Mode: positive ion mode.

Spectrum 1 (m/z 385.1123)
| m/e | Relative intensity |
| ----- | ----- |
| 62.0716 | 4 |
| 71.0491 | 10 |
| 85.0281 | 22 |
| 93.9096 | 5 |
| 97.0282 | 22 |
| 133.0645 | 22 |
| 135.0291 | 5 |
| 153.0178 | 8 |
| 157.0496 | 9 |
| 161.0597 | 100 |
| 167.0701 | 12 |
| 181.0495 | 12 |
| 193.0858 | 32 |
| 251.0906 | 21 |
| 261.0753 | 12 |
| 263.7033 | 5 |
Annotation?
Best ion formula, uncertain: C17H21O10+. Retention 2.2 min.
Peak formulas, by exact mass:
- 71.0491: C4H7O+
- 85.0281: C4H5O2+
- 97.0282: C5H5O2+
- 133.0645: C9H9O+
- 135.0291: C4H7O5+
- 153.0178: C7H5O4+
- 157.0496: C7H9O4+
- 161.0597: C10H9O2+
- 167.0701: C9H11O3+
- 181.0495: C9H9O4+
- 193.0858: C11H13O3+
- 251.0906: C13H15O5+
- 261.0753: C14H13O5+

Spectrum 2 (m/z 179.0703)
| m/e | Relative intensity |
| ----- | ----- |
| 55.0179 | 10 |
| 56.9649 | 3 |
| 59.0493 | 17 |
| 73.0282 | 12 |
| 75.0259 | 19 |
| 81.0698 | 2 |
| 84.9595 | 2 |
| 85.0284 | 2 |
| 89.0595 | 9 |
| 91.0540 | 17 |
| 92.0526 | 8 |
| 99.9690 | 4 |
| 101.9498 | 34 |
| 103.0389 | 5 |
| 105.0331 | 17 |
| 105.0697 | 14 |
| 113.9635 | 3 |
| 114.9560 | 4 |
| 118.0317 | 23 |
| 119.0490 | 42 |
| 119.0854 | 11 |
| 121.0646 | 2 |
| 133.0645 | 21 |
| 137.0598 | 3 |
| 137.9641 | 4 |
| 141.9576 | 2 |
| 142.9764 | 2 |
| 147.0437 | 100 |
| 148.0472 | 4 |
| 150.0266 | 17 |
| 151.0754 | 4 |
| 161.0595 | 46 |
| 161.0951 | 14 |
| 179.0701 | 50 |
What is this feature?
The ion is C10H11O3+. Retention 2.4 min.
Peak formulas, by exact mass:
- 55.0179: C3H3O+
- 59.0493: C3H7O+
- 73.0282: C3H5O2+
- 91.0540: C7H7+ (C3H4O3 lost)
- 103.0389: C4H7O3+ (C6H4 lost)
- 105.0331: C7H5O+ (C3H6O2 lost)
- 105.0697: C8H9+ (C2H2O3 lost)
- 119.0490: C8H7O+ (C2H4O2 lost)
- 133.0645: C9H9O+ (CH2O2 lost)
- 147.0437: C9H7O2+ (CH4O lost)
- 161.0595: C10H9O2+ (H2O lost)
- 179.0701: precursor

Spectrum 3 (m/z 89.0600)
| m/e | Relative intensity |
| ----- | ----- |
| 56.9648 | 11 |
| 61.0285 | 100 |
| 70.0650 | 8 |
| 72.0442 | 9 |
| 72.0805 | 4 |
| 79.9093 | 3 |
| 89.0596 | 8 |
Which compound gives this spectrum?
The ion is C4H9O2+. May be an in-source fragment. Retention 2.3 min.
Peak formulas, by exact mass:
- 61.0285: C2H5O2+ (C2H4 lost)
- 89.0596: precursor

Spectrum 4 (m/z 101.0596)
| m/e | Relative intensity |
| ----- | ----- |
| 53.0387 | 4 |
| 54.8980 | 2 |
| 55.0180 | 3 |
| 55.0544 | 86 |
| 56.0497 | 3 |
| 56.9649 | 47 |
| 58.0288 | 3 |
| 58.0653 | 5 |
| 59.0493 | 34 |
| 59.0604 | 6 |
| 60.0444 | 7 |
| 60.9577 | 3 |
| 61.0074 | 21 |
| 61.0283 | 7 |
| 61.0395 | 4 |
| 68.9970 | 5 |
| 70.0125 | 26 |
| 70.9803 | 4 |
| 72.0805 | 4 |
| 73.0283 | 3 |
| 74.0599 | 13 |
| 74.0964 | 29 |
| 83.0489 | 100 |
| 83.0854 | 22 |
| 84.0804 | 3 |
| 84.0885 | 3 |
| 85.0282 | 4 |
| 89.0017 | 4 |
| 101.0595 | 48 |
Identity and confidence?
The ion is C5H9O2+. May be an in-source fragment. Retention 2.3 min.
Peak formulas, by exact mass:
- 53.0387: C4H5+ (CH4O2 lost)
- 55.0544: C4H7+ (CH2O2 lost)
- 59.0493: C3H7O+ (C2H2O lost)
- 61.0283: C2H5O2+ (C3H4 lost)
- 83.0489: C5H7O+ (H2O lost)
- 85.0282: C4H5O2+ (CH4 lost)
- 101.0595: precursor

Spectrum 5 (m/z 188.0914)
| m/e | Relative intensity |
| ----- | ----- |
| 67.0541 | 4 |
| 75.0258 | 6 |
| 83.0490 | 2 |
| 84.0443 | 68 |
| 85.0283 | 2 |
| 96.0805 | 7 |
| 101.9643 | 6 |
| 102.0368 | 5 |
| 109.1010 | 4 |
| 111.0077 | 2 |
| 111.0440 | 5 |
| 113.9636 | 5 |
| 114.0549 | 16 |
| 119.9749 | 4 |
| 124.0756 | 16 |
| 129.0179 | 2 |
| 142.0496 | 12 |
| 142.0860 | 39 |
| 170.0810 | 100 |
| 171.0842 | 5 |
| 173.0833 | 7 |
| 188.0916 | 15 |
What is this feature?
Ion C8H14NO4+, likely [M+H]+ of C8H13NO4; structure open. Class: Carboxylic acids and derivatives. Retention 2.0 min.
Peak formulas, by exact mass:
- 84.0443: C4H6NO+
- 96.0805: C6H10N+ (C2H4O4 lost)
- 111.0440: C6H7O2+ (C2H7NO2 lost)
- 114.0549: C5H8NO2+ (C3H6O2 lost)
- 124.0756: C7H10NO+ (CH2O2 + H2O lost)
- 142.0496: C6H8NO3+ (C2H6O lost)
- 142.0860: C7H12NO2+ (CH2O2 lost)
- 170.0810: C8H12NO3+ (H2O lost)
- 188.0916: precursor

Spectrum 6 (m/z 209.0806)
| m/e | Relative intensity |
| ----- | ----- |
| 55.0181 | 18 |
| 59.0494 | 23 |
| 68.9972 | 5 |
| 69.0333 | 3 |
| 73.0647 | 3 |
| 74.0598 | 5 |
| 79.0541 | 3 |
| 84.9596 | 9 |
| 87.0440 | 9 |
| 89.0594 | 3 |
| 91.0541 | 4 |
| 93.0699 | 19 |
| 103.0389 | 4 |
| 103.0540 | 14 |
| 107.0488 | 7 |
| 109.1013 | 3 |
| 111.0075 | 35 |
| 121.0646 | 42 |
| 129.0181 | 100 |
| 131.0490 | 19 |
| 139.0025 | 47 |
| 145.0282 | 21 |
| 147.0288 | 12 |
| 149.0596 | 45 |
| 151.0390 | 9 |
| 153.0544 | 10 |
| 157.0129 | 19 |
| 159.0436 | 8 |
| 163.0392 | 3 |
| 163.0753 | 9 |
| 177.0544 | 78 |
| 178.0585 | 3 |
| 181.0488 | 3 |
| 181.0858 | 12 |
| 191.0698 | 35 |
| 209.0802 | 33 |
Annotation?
The ion is C11H13O4+. Retention 2.2 min.
Peak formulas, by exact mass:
- 55.0181: C3H3O+
- 59.0494: C3H7O+
- 68.9972: C3HO2+
- 87.0440: C4H7O2+
- 91.0541: C7H7+
- 93.0699: C7H9+
- 103.0540: C8H7+
- 107.0488: C7H7O+
- 111.0075: C5H3O3+ (C6H10O lost)
- 121.0646: C8H9O+ (C3H4O3 lost)
- 129.0181: C5H5O4+ (C6H8 lost)
- 131.0490: C9H7O+ (C2H6O3 lost)
- 145.0282: C9H5O2+ (C2H8O2 lost)
- 149.0596: C9H9O2+ (C2H4O2 lost)
- 151.0390: C8H7O3+ (C3H6O lost)
- 153.0544: C8H9O3+ (C3H4O lost)
- 159.0436: C10H7O2+ (CH6O2 lost)
- 163.0753: C10H11O2+ (CH2O2 lost)
- 177.0544: C10H9O3+ (CH4O lost)
- 181.0858: C10H13O3+ (CO lost)
- 191.0698: C11H11O3+ (H2O lost)
- 209.0802: precursor

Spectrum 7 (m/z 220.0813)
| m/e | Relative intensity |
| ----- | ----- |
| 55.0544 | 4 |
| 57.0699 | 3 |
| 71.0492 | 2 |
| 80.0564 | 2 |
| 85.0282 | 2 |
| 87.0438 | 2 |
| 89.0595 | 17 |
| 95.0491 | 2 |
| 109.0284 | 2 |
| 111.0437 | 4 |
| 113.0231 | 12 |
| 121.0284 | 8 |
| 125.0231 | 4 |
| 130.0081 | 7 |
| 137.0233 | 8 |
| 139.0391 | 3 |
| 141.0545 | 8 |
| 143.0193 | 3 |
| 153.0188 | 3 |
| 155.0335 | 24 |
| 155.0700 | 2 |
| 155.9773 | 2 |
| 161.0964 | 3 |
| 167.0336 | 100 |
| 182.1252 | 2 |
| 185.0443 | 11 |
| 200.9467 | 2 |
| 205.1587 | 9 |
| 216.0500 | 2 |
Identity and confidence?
Ion C8H14NO6+, likely [M+NH4]+ of C8H10O6; structure open. Retention 1.9 min.
Possible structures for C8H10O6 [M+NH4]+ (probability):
- 5-(1,2,3-trihydroxypropyl)furan-2-carboxylic acid, O=C(O)c1ccc(C(O)C(O)CO)o1: 0.48
- 6-(1,2-dihydroxyethyl)oxepane-3,4,5-trione, O=C1COCC(C(O)CO)C(=O)C1=O: 0.10
- O=C1C=C2C(O)C(CO)OC(O)C2O1: 0.06
- other: 0.36
Peak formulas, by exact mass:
- 89.0595: C4H9O2+
- 113.0231: C5H5O3+
- 121.0284: C7H5O2+ (CH9NO4 lost)
- 137.0233: C7H5O3+ (CH9NO3 lost)
- 141.0545: C7H9O3+ (CH5NO3 lost)
- 155.0335: C7H7O4+ (CH7NO2 lost)
- 167.0336: C8H7O4+ (2 H2O + NH3 lost)
- 185.0443: C8H9O5+ (H2O + NH3 lost)

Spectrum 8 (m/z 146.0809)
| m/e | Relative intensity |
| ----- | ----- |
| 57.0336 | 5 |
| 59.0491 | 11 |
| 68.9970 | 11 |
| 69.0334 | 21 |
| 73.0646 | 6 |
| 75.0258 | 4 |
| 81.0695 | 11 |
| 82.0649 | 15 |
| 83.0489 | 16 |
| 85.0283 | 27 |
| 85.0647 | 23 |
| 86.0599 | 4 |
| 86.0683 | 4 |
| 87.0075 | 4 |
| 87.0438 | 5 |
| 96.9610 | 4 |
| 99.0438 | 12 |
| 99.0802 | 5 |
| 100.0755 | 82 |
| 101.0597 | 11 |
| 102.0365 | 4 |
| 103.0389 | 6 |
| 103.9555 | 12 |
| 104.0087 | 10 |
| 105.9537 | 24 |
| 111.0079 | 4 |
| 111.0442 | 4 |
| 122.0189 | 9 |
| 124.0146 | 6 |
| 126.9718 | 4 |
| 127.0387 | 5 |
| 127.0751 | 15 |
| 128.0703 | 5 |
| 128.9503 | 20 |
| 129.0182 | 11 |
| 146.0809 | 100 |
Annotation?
Ion C6H12NO3+, likely [M+H]+ of C6H11NO3; structure open. Retention 2.4 min.
Peak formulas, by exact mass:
- 57.0336: C3H5O+ (C3H7NO2 lost)
- 59.0491: C3H7O+ (C3H5NO2 lost)
- 68.9970: C3HO2+ (C3H11NO lost)
- 69.0334: C4H5O+ (C2H7NO2 lost)
- 73.0646: C4H9O+ (C2H3NO2 lost)
- 82.0649: C5H8N+ (CH2O2 + H2O lost)
- 83.0489: C5H7O+ (CH5NO2 lost)
- 85.0283: C4H5O2+ (C2H7NO lost)
- 85.0647: C5H9O+ (CH3NO2 lost)
- 86.0599: C4H8NO+ (C2H4O2 lost)
- 87.0075: C3H3O3+ (C3H9N lost)
- 87.0438: C4H7O2+ (C2H5NO lost)
- 99.0438: C5H7O2+ (CH5NO lost)
- 100.0755: C5H10NO+ (CH2O2 lost)
- 101.0597: C5H9O2+ (CH3NO lost)
- 103.0389: C4H7O3+ (C2H5N lost)
- 111.0442: C6H7O2+ (H2O + NH3 lost)
- 128.0703: C6H10NO2+ (H2O lost)
- 146.0809: precursor

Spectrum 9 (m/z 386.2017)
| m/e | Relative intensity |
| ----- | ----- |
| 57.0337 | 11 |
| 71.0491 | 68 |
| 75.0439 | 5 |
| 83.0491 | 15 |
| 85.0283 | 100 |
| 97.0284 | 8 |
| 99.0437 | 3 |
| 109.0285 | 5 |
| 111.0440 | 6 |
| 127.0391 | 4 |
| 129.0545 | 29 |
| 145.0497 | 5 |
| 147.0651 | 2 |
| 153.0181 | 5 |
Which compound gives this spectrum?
Ion C15H32NO10+, likely [M+NH4]+ of C15H28O10; structure open. Class: Organooxygen compounds. Retention 2.0 min.
Possible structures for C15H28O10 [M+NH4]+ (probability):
- CC(C)OC1OC(COC2OC(C)C(O)C(O)C2O)C(O)C(O)C1O: 0.21
- CCCOC1OC(COC2OC(C)C(O)C(O)C2O)C(O)C(O)C1O (in silico): 0.05
- other: 0.74
Peak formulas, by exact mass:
- 57.0337: C3H5O+
- 71.0491: C4H7O+
- 75.0439: C3H7O2+
- 83.0491: C5H7O+
- 85.0283: C4H5O2+
- 97.0284: C5H5O2+
- 109.0285: C6H5O2+
- 111.0440: C6H7O2+
- 127.0391: C6H7O3+
- 129.0545: C6H9O3+
- 145.0497: C6H9O4+
- 153.0181: C7H5O4+

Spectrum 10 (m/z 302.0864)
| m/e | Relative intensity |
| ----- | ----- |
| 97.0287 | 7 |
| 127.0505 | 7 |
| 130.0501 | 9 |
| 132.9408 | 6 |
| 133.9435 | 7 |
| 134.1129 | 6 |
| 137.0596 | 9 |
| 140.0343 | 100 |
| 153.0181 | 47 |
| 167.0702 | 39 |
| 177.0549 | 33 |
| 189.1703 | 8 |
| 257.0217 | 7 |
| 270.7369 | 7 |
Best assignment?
The ion is best explained as C12H16NO8+. Retention 2.1 min.
Peak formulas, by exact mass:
- 97.0287: C5H5O2+
- 130.0501: C5H8NO3+
- 137.0596: C8H9O2+
- 140.0343: C6H6NO3+
- 153.0181: C7H5O4+
- 167.0702: C9H11O3+
- 177.0549: C10H9O3+

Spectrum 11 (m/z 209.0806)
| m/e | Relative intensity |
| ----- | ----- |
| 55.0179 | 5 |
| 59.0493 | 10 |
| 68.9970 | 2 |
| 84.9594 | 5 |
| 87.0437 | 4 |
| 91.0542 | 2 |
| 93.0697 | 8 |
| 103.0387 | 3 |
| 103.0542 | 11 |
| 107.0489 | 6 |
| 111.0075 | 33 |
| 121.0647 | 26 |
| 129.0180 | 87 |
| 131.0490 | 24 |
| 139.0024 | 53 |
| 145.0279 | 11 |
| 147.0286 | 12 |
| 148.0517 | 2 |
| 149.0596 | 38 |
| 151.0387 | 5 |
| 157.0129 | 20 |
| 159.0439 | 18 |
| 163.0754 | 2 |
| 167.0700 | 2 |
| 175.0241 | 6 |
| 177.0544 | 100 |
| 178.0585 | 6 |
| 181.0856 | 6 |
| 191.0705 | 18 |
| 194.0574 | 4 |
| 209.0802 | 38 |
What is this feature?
The ion is C11H13O4+. Retention 2.0 min.
Peak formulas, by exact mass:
- 55.0179: C3H3O+
- 59.0493: C3H7O+
- 87.0437: C4H7O2+
- 93.0697: C7H9+
- 103.0542: C8H7+
- 107.0489: C7H7O+
- 111.0075: C5H3O3+ (C6H10O lost)
- 121.0647: C8H9O+ (C3H4O3 lost)
- 129.0180: C5H5O4+ (C6H8 lost)
- 131.0490: C9H7O+ (C2H6O3 lost)
- 145.0279: C9H5O2+ (C2H8O2 lost)
- 149.0596: C9H9O2+ (C2H4O2 lost)
- 151.0387: C8H7O3+ (C3H6O lost)
- 159.0439: C10H7O2+ (CH6O2 lost)
- 177.0544: C10H9O3+ (CH4O lost)
- 181.0856: C10H13O3+ (CO lost)
- 191.0705: C11H11O3+ (H2O lost)
- 209.0802: precursor

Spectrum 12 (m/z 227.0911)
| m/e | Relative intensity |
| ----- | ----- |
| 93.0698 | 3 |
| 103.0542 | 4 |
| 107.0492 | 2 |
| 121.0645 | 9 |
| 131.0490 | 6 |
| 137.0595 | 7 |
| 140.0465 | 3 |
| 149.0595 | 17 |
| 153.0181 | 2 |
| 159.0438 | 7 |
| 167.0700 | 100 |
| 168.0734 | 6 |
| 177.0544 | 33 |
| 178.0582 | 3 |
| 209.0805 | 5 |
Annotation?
Ion C11H15O5+, likely [M+H]+ of C11H14O5; structure open. Retention 2.0 min.
Peak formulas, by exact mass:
- 121.0645: C8H9O+
- 131.0490: C9H7O+ (C2H8O4 lost)
- 137.0595: C8H9O2+ (C3H6O3 lost)
- 149.0595: C9H9O2+ (C2H6O3 lost)
- 159.0438: C10H7O2+ (CH8O3 lost)
- 167.0700: C9H11O3+ (C2H4O2 lost)
- 177.0544: C10H9O3+ (CH6O2 lost)
- 209.0805: C11H13O4+ (H2O lost)

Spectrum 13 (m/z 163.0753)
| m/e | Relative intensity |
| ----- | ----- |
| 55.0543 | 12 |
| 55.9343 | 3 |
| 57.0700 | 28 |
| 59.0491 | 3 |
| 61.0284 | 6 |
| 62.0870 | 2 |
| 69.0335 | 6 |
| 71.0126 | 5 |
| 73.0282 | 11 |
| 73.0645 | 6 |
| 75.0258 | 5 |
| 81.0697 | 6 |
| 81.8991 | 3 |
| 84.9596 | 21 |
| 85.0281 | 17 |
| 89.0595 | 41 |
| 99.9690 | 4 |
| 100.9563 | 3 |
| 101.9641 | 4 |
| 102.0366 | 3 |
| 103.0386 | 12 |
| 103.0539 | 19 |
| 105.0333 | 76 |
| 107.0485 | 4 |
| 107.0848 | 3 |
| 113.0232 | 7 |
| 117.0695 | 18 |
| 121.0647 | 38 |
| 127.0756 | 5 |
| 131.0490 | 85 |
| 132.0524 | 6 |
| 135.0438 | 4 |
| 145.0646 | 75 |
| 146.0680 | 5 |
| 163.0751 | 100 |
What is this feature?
The ion is C10H11O2+. May be an in-source fragment. Retention 2.4 min.
Peak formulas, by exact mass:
- 55.0543: C4H7+
- 61.0284: C2H5O2+
- 69.0335: C4H5O+ (C6H6O lost)
- 71.0126: C3H3O2+ (C7H8 lost)
- 73.0282: C3H5O2+ (C7H6 lost)
- 81.0697: C6H9+ (C4H2O2 lost)
- 85.0281: C4H5O2+ (C6H6 lost)
- 103.0539: C8H7+ (C2H4O2 lost)
- 105.0333: C7H5O+ (C3H6O lost)
- 107.0485: C7H7O+ (C3H4O lost)
- 117.0695: C9H9+ (CH2O2 lost)
- 121.0647: C8H9O+ (C2H2O lost)
- 131.0490: C9H7O+ (CH4O lost)
- 135.0438: C8H7O2+ (C2H4 lost)
- 145.0646: C10H9O+ (H2O lost)
- 163.0751: precursor

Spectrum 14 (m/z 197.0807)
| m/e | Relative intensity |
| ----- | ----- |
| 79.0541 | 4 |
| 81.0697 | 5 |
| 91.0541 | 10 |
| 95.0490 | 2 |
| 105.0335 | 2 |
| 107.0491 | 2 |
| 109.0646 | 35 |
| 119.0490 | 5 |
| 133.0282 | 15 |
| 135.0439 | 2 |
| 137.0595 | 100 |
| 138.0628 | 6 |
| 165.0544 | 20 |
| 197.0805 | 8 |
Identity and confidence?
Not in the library, but it fragments like 2,6-Dimethoxy-4-methylphenol (COc1cc(C)cc(OC)c1O) offset by +27.9949 = +CO. Likely C10H12O4, observed as [M+H]+. The scaffold is a hypothesis. Retention 2.3 min.
Peak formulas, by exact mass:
- 79.0541: C6H7+
- 81.0697: C6H9+
- 91.0541: C7H7+
- 95.0490: C6H7O+
- 107.0491: C7H7O+ (C3H6O3 lost)
- 109.0646: C7H9O+ (C3H4O3 lost)
- 119.0490: C8H7O+ (C2H6O3 lost)
- 135.0439: C8H7O2+ (C2H6O2 lost)
- 137.0595: C8H9O2+ (C2H4O2 lost)
- 165.0544: C9H9O3+ (CH4O lost)
- 197.0805: precursor

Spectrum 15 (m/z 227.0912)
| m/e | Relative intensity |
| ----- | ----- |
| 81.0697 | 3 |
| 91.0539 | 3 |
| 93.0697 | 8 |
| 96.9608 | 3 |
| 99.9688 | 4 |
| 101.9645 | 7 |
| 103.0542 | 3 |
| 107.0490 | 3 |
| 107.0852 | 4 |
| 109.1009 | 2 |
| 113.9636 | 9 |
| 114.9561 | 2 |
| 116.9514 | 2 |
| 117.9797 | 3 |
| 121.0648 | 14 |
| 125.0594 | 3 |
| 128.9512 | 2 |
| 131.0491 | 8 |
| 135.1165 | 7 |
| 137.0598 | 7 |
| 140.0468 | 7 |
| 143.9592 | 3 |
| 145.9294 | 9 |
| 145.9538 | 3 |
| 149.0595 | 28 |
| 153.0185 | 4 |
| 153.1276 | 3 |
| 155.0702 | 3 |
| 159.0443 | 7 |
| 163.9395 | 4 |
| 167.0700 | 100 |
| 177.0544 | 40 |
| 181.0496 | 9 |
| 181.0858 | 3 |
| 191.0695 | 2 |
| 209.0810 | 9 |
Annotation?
Ion C11H15O5+, likely [M+H]+ of C11H14O5; structure open. Retention 2.3 min.
Peak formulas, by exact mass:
- 93.0697: C7H9+
- 121.0648: C8H9O+
- 131.0491: C9H7O+ (C2H8O4 lost)
- 137.0598: C8H9O2+ (C3H6O3 lost)
- 149.0595: C9H9O2+ (C2H6O3 lost)
- 153.0185: C7H5O4+ (C4H10O lost)
- 159.0443: C10H7O2+ (CH8O3 lost)
- 167.0700: C9H11O3+ (C2H4O2 lost)
- 177.0544: C10H9O3+ (CH6O2 lost)
- 181.0496: C9H9O4+ (C2H6O lost)
- 209.0810: C11H13O4+ (H2O lost)

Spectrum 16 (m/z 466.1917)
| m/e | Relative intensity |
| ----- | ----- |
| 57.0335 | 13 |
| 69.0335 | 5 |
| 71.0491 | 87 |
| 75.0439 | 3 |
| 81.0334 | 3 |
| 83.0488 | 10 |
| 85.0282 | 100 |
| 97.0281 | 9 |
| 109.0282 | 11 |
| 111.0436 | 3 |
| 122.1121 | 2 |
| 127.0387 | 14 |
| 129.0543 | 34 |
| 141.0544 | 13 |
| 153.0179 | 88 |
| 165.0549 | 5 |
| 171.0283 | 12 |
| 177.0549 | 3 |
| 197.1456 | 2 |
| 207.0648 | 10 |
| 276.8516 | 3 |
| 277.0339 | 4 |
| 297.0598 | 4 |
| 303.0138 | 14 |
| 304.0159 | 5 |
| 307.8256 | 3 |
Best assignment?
Ion C19H32NO12+, likely [M+NH4]+ of C19H28O12; structure open. Class: Organooxygen compounds. Retention 2.0 min.
Peak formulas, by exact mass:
- 57.0335: C3H5O+
- 69.0335: C4H5O+
- 71.0491: C4H7O+
- 83.0488: C5H7O+
- 85.0282: C4H5O2+
- 97.0281: C5H5O2+
- 109.0282: C6H5O2+
- 127.0387: C6H7O3+
- 129.0543: C6H9O3+
- 141.0544: C7H9O3+
- 153.0179: C7H5O4+
- 165.0549: C9H9O3+
- 171.0283: C7H7O5+
- 207.0648: C11H11O4+

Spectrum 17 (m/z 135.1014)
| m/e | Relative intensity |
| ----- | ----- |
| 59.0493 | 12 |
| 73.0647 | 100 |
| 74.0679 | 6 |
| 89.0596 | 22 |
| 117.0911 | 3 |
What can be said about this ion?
The ion is C6H15O3+. Class: Organooxygen compounds. Retention 2.3 min.
Peak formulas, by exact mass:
- 59.0493: C3H7O+ (C3H8O2 lost)
- 73.0647: C4H9O+ (C2H6O2 lost)
- 89.0596: C4H9O2+ (C2H6O lost)

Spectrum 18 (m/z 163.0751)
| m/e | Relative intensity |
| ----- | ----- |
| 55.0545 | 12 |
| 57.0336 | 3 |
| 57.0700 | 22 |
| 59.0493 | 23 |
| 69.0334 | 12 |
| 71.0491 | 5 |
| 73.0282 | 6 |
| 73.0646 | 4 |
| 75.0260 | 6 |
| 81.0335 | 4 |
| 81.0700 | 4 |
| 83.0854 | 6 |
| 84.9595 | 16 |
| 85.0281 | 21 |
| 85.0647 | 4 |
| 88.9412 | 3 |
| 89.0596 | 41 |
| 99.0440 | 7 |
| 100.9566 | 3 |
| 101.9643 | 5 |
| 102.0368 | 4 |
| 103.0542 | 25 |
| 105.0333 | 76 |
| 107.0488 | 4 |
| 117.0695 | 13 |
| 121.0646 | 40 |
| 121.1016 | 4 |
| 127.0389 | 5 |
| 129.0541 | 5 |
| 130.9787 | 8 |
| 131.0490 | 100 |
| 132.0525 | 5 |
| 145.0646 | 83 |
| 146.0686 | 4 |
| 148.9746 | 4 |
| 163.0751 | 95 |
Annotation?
The ion is C10H11O2+. May be an in-source fragment. Retention 2.0 min.
Peak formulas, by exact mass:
- 55.0545: C4H7+
- 59.0493: C3H7O+
- 69.0334: C4H5O+ (C6H6O lost)
- 71.0491: C4H7O+ (C6H4O lost)
- 73.0282: C3H5O2+ (C7H6 lost)
- 81.0335: C5H5O+ (C5H6O lost)
- 85.0281: C4H5O2+ (C6H6 lost)
- 99.0440: C5H7O2+ (C5H4 lost)
- 103.0542: C8H7+ (C2H4O2 lost)
- 105.0333: C7H5O+ (C3H6O lost)
- 117.0695: C9H9+ (CH2O2 lost)
- 121.0646: C8H9O+ (C2H2O lost)
- 131.0490: C9H7O+ (CH4O lost)
- 145.0646: C10H9O+ (H2O lost)
- 163.0751: precursor

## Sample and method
Listed for the study as a whole: Bacteria, Fungi
Mass spectrometer: Q Exactive Plus
Method: reverse phase LC-MS/MS, Q Exactive Plus
Extract: 50% methanol soak
Material: wood shavings extract
Title: Chemical composition of material extractives influences microbial growth and dynamics on wetted wood materials
Keywords: metabolomics, built environment, wood
Accession: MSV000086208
